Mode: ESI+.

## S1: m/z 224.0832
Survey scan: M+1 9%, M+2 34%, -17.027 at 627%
DOMINANT (> 30 %): 125.016 [C7H6Cl+ loss of C5H9NO] | INTERMEDIATE (10–30 %): 179.062 [C11H12Cl+ loss of CH3NO], 207.057 [C12H12ClO+ loss of NH3] | MINOR (≤ 10 %): 67.055 [C5H7+], 89.039, 91.950, 99.000, 115.054 [C9H7+], 116.062, 128.062, 129.070 [C10H9+ loss of C2H6ClNO], 151.032 [C9H8Cl+ loss of C3H7NO], 152.063, 153.070, 154.079, 163.031 [C10H8Cl+ loss of C2H7NO], 165.010 [C9H6ClO+ loss of C3H9N], 224.085 [precursor]
ID: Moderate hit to Norketamine, NC1(c2ccccc2Cl)CCCCC1=O; C12H14ClNO as [M+H]+. The formula is firmer than the structure. Class: Benzenoids > Benzene and substituted derivatives. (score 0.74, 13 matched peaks). tR 3.4 min. Collision energy 53.

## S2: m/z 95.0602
DOMINANT (> 30 %): 54.034 [C3H4N+ loss of C2H3N] | MINOR (≤ 10 %): 53.064, 55.042, 63.953, 68.047
ID: The ion is C5H7N2+. tR 3.5 min. Collision energy 53.

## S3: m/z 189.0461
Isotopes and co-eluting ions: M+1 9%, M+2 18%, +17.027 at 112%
DOMINANT (> 30 %): 153.070 [C12H9+ loss of HCl], 154.078 [C12H10+•], 189.047 [precursor] | INTERMEDIATE (10–30 %): 128.062 [C10H8+•], 152.063 | MINOR (≤ 10 %): 60.965, 111.115
ID: The ion is C12H10Cl+. tR 3.6 min. Collision energy 53.
Chance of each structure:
- 1-(8-chloronaphthalen-1-yl)ethanol, CC(O)c1cccc2cccc(Cl)c12 as [M+H-H2O]+, p=14%
- Clc1ccc(-c2ccccc2)cc1 as [M+H]+, p=5%
- something else, p=81%

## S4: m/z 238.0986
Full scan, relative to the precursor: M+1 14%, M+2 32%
DOMINANT (> 30 %): 125.016 [C7H6Cl+ chlorobenzyl] | INTERMEDIATE (10–30 %): 128.062 [C10H8+•], 238.100 [precursor] | MINOR (≤ 10 %): 67.055 [C5H7+], 89.039 [C7H5+], 90.047, 99.000 [C5H4Cl+], 115.055 [C9H7+], 116.062, 129.070 [C10H9+], 152.027 [C8H7ClN+ loss of C5H10O], 153.070, 154.078, 163.031 [C10H8Cl+ loss of C3H9NO], 165.011 [C9H6ClO+ loss of C4H11N], 179.063, 207.058, 220.089
ID: C13H16ClNO, seen as [M+H]+. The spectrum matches Ketamine, CNC1(c2ccccc2Cl)CCCCC1=O (MSI level 2). Belongs to Benzenoids > Benzene and substituted derivatives. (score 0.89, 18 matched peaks). tR 3.6 min. Collision energy 53.

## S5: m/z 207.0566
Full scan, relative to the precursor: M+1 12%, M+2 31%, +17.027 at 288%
DOMINANT (> 30 %): 125.016 [C7H6Cl+ loss of C5H6O] | INTERMEDIATE (10–30 %): 89.039 [C7H5+], 115.055 [C9H7+ loss of C3H5ClO], 128.062 [C10H8+•], 165.011 [C9H6ClO+ loss of C3H6], 179.063 [C11H12Cl+ loss of CO], 207.058 [precursor] | MINOR (≤ 10 %): 67.055 [C5H7+], 95.049 [C6H7O+], 99.000 [C5H4Cl+], 102.047, 116.062, 129.070 [C10H9+ loss of C2H3ClO], 138.995 [C7H4ClO+ loss of C5H8], 141.011 [C7H6ClO+ loss of C5H6], 151.031 [C9H8Cl+ loss of C3H4O], 153.070 [C12H9+ loss of H3ClO], 163.031 [C10H8Cl+ loss of C2H4O]
ID: The ion is C12H12ClO+. tR 3.6 min. Collision energy 53.
Chance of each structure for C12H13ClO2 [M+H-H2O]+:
- 2-(2-chlorophenyl)-2-hydroxycyclohexan-1-one, O=C1CCCCC1(O)c1ccccc1Cl, p=15%
- something else, p=85%

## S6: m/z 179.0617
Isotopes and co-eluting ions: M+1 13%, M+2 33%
DOMINANT (> 30 %): 125.016 [C7H6Cl+ loss of C4H6] | INTERMEDIATE (10–30 %): 89.039 [C7H5+ loss of C4H7Cl], 129.070 [C10H9+ loss of CH3Cl], 179.063 [precursor] | MINOR (≤ 10 %): 67.055, 90.047, 99.000 [C5H4Cl+ loss of C6H8], 115.055, 116.062, 128.062, 144.094
ID: The ion is C11H12Cl+. Likely class: Benzene and substituted derivatives. tR 3.7 min. Collision energy 53.

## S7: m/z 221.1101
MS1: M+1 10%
DOMINANT (> 30 %): 90.038 [C3H8NS+], 221.111 [precursor] | INTERMEDIATE (10–30 %): 71.990 [C2H2NS+], 105.070 [C8H9+ from *c1c(C)cccc1C], 164.054 [C9H10NS+ loss of C3H7N] | MINOR (≤ 10 %): 53.914, 58.066 [C3H8N+], 62.006 [CH4NS+], 73.011 [C3H5S+], 79.055, 79.914, 95.049, 103.055 [C8H7+], 106.065 [C7H8N+], 120.081 [C8H10N+ from *Nc1c(C)cccc1C], 121.089 [C8H11N+•], 147.093 [C9H11N2+ loss of C3H6S]
ID: C12H16N2S, seen as [M+H]+. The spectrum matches Xylazine, Cc1cccc(C)c1NC1=NCCCS1 (MSI level 2). Belongs to Benzene and substituted derivatives. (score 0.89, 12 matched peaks). tR 3.7 min. Collision energy 53.

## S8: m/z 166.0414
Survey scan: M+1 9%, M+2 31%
DOMINANT (> 30 %): 125.016 [C7H6Cl+ loss of C2H3N] | INTERMEDIATE (10–30 %): 89.039 [C7H5+ loss of C2H4ClN], 90.047 [C7H6+•], 99.000 [C5H4Cl+ loss of C4H5N] | MINOR (≤ 10 %): 63.023 [C5H3+], 65.039, 72.984
ID: The ion is C9H9ClN+. tR 3.7 min. Collision energy 53.

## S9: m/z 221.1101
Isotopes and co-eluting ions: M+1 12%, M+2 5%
DOMINANT (> 30 %): 71.991 [C2H2NS+], 90.037 [C3H8NS+], 106.074, 165.057 | INTERMEDIATE (10–30 %): 58.066 [C3H8N+], 62.006 [CH4NS+], 72.994, 73.011 [C3H5S+], 79.054 [C6H7+], 91.041, 103.054 [C8H7+], 105.070 [C8H9+ from *c1c(C)cccc1C], 106.066 [C7H8N+], 115.055 [C9H7+], 121.084, 127.013, 128.062 [C10H8+•], 165.028
ID: Xylazine, Cc1cccc(C)c1NC1=NCCCS1; C12H16N2S, [M+H]+. No standard was run. Likely class: Benzene and substituted derivatives. tR 3.7 min. Collision energy 53.
Chance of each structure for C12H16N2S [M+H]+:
- Xylazine, Cc1cccc(C)c1NC1=NCCCS1, p=92%
- something else, p=8%

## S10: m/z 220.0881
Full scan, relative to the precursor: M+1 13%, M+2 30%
DOMINANT (> 30 %): 125.016 [C7H6Cl+ loss of C6H9N], 128.062 [C10H8+•], 149.016 [C9H6Cl+ loss of C4H9N], 163.031 [C10H8Cl+ loss of C3H7N], 220.089 [precursor] | INTERMEDIATE (10–30 %): 115.055 [C9H7+], 141.070 [C11H9+ loss of C2H6ClN], 152.027 [C8H7ClN+ loss of C5H8], 152.063, 153.070, 154.078 [C12H10+•], 155.061, 156.093 [C12H12+•], 157.089 [C11H11N+•] | MINOR (≤ 10 %): 89.039 [C7H5+], 145.065, 155.086 [C12H11+ loss of CH4ClN], 156.081 [C11H10N+ loss of C2H5Cl]
ID: The ion is C13H15ClN+. Likely class: Benzene and substituted derivatives. tR 3.7 min. Collision energy 53.

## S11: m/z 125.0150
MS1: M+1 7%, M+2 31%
DOMINANT (> 30 %): 89.039 [C7H5+ loss of HCl], 125.016 [precursor] | INTERMEDIATE (10–30 %): 63.023 [C5H3+ loss of C2H3Cl], 90.047 [C7H6+•], 99.000 [C5H4Cl+ loss of C2H2] | MINOR (≤ 10 %): 63.981, 79.095, 91.952
ID: The ion is C7H6Cl+. tR 3.8 min. Collision energy 53.

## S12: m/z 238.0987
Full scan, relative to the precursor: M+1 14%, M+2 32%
DOMINANT (> 30 %): 125.016 [C7H6Cl+ chlorobenzyl] | INTERMEDIATE (10–30 %): 128.062 [C10H8+•], 238.100 [precursor] | MINOR (≤ 10 %): 67.055 [C5H7+], 89.039 [C7H5+], 90.047, 99.000 [C5H4Cl+], 115.055 [C9H7+], 116.062, 129.070 [C10H9+], 152.027 [C8H7ClN+ loss of C5H10O], 153.070, 154.078, 163.031 [C10H8Cl+ loss of C3H9NO], 165.011 [C9H6ClO+ loss of C4H11N], 179.063, 207.058, 220.089
ID: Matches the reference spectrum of Ketamine. Formula C13H16ClNO, ion [M+H]+, structure C1(=O)CCCCC1(NC)c1ccccc1Cl. tR 4.0 min. Collision energy 53.

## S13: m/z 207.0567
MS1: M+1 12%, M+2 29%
DOMINANT (> 30 %): 125.016 [C7H6Cl+ loss of C5H6O] | INTERMEDIATE (10–30 %): 89.039 [C7H5+], 115.055 [C9H7+ loss of C3H5ClO], 116.062 [C9H8+•], 128.062 [C10H8+•], 165.011 [C9H6ClO+ loss of C3H6], 179.063 [C11H12Cl+ loss of CO], 207.058 [precursor] | MINOR (≤ 10 %): 67.055 [C5H7+], 95.049 [C6H7O+], 99.000 [C5H4Cl+], 102.047, 129.070 [C10H9+ loss of C2H3ClO], 138.995 [C7H4ClO+ loss of C5H8], 141.010 [C7H6ClO+ loss of C5H6], 151.031 [C9H8Cl+ loss of C3H4O], 153.070 [C12H9+ loss of H3ClO], 163.031 [C10H8Cl+ loss of C2H4O]
ID: The ion is C12H12ClO+. tR 4.0 min. Collision energy 53.
Chance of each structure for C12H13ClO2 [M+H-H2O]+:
- 2-(2-chlorophenyl)-2-hydroxycyclohexan-1-one, O=C1CCCCC1(O)c1ccccc1Cl, p=15%
- something else, p=85%

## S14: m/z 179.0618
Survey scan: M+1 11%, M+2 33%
DOMINANT (> 30 %): 125.016 [C7H6Cl+ loss of C4H6] | INTERMEDIATE (10–30 %): 89.039 [C7H5+ loss of C4H7Cl], 179.063 [precursor] | MINOR (≤ 10 %): 67.055, 90.047, 99.000 [C5H4Cl+ loss of C6H8], 115.055 [C9H7+ loss of C2H5Cl], 116.062, 128.062, 129.070 [C10H9+ loss of CH3Cl], 144.094
ID: The ion is C11H12Cl+. Likely class: Benzene and substituted derivatives. tR 4.0 min. Collision energy 53.

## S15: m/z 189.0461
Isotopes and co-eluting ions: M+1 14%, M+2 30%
DOMINANT (> 30 %): 152.063, 153.070 [C12H9+ loss of HCl], 154.078 [C12H10+•], 189.047 [precursor] | MINOR (≤ 10 %): 115.054, 128.063, 149.015, 169.065
ID: The ion is C12H10Cl+. tR 4.0 min. Collision energy 53.

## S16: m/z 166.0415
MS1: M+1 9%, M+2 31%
DOMINANT (> 30 %): 125.016 [C7H6Cl+ loss of C2H3N] | INTERMEDIATE (10–30 %): 89.039 [C7H5+ loss of C2H4ClN], 90.047 [C7H6+•], 99.000 [C5H4Cl+ loss of C4H5N] | MINOR (≤ 10 %): 63.023, 65.039, 72.984
ID: The ion is C9H9ClN+. tR 4.1 min. Collision energy 53.

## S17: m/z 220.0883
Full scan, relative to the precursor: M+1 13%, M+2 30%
DOMINANT (> 30 %): 125.016 [C7H6Cl+ loss of C6H9N], 128.062 [C10H8+•], 149.016 [C9H6Cl+ loss of C4H9N], 163.031 [C10H8Cl+ loss of C3H7N], 220.089 [precursor] | INTERMEDIATE (10–30 %): 115.055 [C9H7+], 141.070 [C11H9+ loss of C2H6ClN], 152.027 [C8H7ClN+ loss of C5H8], 152.062, 153.070, 154.078 [C12H10+•], 155.061, 157.089 [C11H11N+•] | MINOR (≤ 10 %): 89.039 [C7H5+], 145.065, 155.086 [C12H11+ loss of CH4ClN], 156.094 [C12H12+•], 162.024
ID: The ion is C13H15ClN+. Likely class: Benzene and substituted derivatives. tR 4.1 min. Collision energy 53.

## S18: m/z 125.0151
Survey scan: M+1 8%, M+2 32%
DOMINANT (> 30 %): 89.039 [C7H5+ loss of HCl], 125.016 [precursor] | INTERMEDIATE (10–30 %): 90.047 [C7H6+•], 99.000 [C5H4Cl+ loss of C2H2] | MINOR (≤ 10 %): 63.023 [C5H3+ loss of C2H3Cl], 65.039 [C5H5+ loss of C2HCl], 66.047, 72.984 [C3H2Cl+ loss of C4H4], 75.000 [C3H4Cl+ loss of C4H2]
ID: The ion is C7H6Cl+. tR 4.1 min. Collision energy 53.

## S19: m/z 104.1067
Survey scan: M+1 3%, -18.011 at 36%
DOMINANT (> 30 %): 60.081 [C3H10N+ loss of C2H4O], 104.107 [precursor] | INTERMEDIATE (10–30 %): 58.066 [C3H8N+ loss of C2H6O] | MINOR (≤ 10 %): 57.009, 64.089
ID: The ion is C5H14NO+. Likely class: Organonitrogen compounds. tR 4.2 min. Collision energy 53.

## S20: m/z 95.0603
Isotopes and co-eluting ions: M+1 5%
DOMINANT (> 30 %): 54.034 [C3H4N+ loss of C2H3N] | MINOR (≤ 10 %): 55.042, 91.952
ID: The ion is C5H7N2+. tR 4.3 min. Collision energy 53.

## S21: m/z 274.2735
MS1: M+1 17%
DOMINANT (> 30 %): 57.070 [C4H9+], 70.066, 88.076, 106.087, 257.268 | INTERMEDIATE (10–30 %): 58.074, 71.069, 71.086 [C5H11+], 89.079, 102.092, 107.090
ID: The ion is C16H36NO2+. tR 4.4 min. Collision energy 53.

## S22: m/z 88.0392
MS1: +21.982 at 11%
DOMINANT (> 30 %): 71.013 [C3H3O2+ loss of NH3] | INTERMEDIATE (10–30 %): 70.065, 88.040 [precursor] | MINOR (≤ 10 %): 58.066, 70.029 [C3H4NO+ loss of H2O]
ID: The ion is C3H6NO2+. tR 4.4 min. Collision energy 53.

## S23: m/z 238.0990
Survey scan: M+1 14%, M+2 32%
DOMINANT (> 30 %): 125.016 [C7H6Cl+ chlorobenzyl] | INTERMEDIATE (10–30 %): 89.039 [C7H5+], 128.062 [C10H8+•], 238.100 [precursor] | MINOR (≤ 10 %): 67.055 [C5H7+], 90.047, 99.000 [C5H4Cl+], 115.055 [C9H7+], 116.062, 129.070 [C10H9+], 130.078, 152.027 [C8H7ClN+ loss of C5H10O], 153.070, 163.031 [C10H8Cl+ loss of C3H9NO], 165.011 [C9H6ClO+ loss of C4H11N], 179.063, 207.058, 220.089
ID: Ketamine, C13H16ClNO, [M+H]+, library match (level 2). SMILES N(C)C1(c2ccccc2Cl)CCCCC1=O. Belongs to Benzenoids > Benzene and substituted derivatives. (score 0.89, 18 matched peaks). tR 4.4 min. Collision energy 53.

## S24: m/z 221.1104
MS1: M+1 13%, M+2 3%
DOMINANT (> 30 %): 90.037 [C3H8NS+], 221.111 [precursor] | INTERMEDIATE (10–30 %): 71.991 [C2H2NS+], 105.070 [C8H9+ from *c1c(C)cccc1C], 164.054 [C9H10NS+ loss of C3H7N] | MINOR (≤ 10 %): 58.066 [C3H8N+], 62.006 [CH4NS+], 67.042, 73.011 [C3H5S+], 79.054, 95.049, 103.054 [C8H7+], 106.065 [C7H8N+], 120.081 [C8H10N+ from *Nc1c(C)cccc1C], 121.089 [C8H11N+•], 130.066 [C9H8N+ loss of C3H9NS], 131.073, 147.092 [C9H11N2+ loss of C3H6S]
ID: [M+H]+ of Xylazine (C12H16N2S); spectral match. Cc1cccc(C)c1NC1=NCCCS1. Belongs to Benzenoids / Benzene and substituted derivatives. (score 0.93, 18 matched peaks). tR 4.4 min. Collision energy 53.

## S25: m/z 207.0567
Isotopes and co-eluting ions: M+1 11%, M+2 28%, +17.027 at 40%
DOMINANT (> 30 %): 125.016 [C7H6Cl+ loss of C5H6O], 207.058 [precursor] | INTERMEDIATE (10–30 %): 89.039 [C7H5+], 115.055 [C9H7+ loss of C3H5ClO], 141.011 [C7H6ClO+ loss of C5H6] | MINOR (≤ 10 %): 65.039 [C5H5+], 67.055 [C5H7+], 95.049 [C6H7O+], 116.062, 128.062, 129.070 [C10H9+ loss of C2H3ClO], 138.995 [C7H4ClO+ loss of C5H8], 151.031 [C9H8Cl+ loss of C3H4O], 152.062, 153.070 [C12H9+ loss of H3ClO], 163.032 [C10H8Cl+ loss of C2H4O], 165.011 [C9H6ClO+ loss of C3H6], 179.063 [C11H12Cl+ loss of CO]
ID: The ion is C12H12ClO+. tR 4.4 min. Collision energy 53.

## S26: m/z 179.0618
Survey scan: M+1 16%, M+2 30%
DOMINANT (> 30 %): 125.016 [C7H6Cl+ loss of C4H6] | INTERMEDIATE (10–30 %): 89.039 [C7H5+ loss of C4H7Cl], 99.000 [C5H4Cl+ loss of C6H8], 179.063 [precursor] | MINOR (≤ 10 %): 67.055 [C5H7+], 84.095, 90.047, 115.055 [C9H7+ loss of C2H5Cl], 129.070 [C10H9+ loss of CH3Cl], 164.848
ID: The ion is C11H12Cl+. Likely class: Benzene and substituted derivatives. tR 4.4 min. Collision energy 53.

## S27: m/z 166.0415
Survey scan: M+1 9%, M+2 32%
DOMINANT (> 30 %): 89.039 [C7H5+ loss of C2H4ClN], 125.016 [C7H6Cl+ loss of C2H3N] | INTERMEDIATE (10–30 %): 90.047 [C7H6+•], 99.000 [C5H4Cl+ loss of C4H5N] | MINOR (≤ 10 %): 63.023 [C5H3+], 65.039 [C5H5+], 72.925, 80.890, 88.861, 91.951, 102.031, 104.991
ID: The ion is C9H9ClN+. Likely class: Benzene and substituted derivatives. tR 4.5 min. Collision energy 53.

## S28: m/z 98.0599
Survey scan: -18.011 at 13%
DOMINANT (> 30 %): 98.060 [precursor] | MINOR (≤ 10 %): 57.034 [C3H5O+ loss of C2H3N], 62.079, 70.065 [C4H8N+ loss of CO]
ID: The ion is C5H8NO+. tR 4.5 min. Collision energy 53.

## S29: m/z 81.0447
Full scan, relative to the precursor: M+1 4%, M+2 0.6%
DOMINANT (> 30 %): 54.034 [C3H4N+ loss of HCN], 81.045 [precursor] | INTERMEDIATE (10–30 %): 53.998 | MINOR (≤ 10 %): 56.989, 69.919, 69.944
ID: Ion C4H5N2+, likely [M+H]+ of C4H4N2; structure open. tR 4.5 min. Collision energy 53.
Chance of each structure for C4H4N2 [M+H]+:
- Pyrimidine, c1cncnc1, p=14%
- Pyrazine, c1cnccn1, p=9%
- Pyridazine, c1ccnnc1, p=3%
- something else, p=74%

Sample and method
Source: Rattus norvegicus
Acquired on: Thermo Q Exactive Orbitrap
Preparation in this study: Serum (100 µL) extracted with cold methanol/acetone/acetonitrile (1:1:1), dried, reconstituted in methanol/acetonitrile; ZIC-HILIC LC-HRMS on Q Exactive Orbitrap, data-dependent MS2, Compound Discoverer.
This injection: treatment: fluoxetine; health: control (group housed); time: 3 weeks treatment; material: serum; dose: 15 mg/kg/day
Dataset: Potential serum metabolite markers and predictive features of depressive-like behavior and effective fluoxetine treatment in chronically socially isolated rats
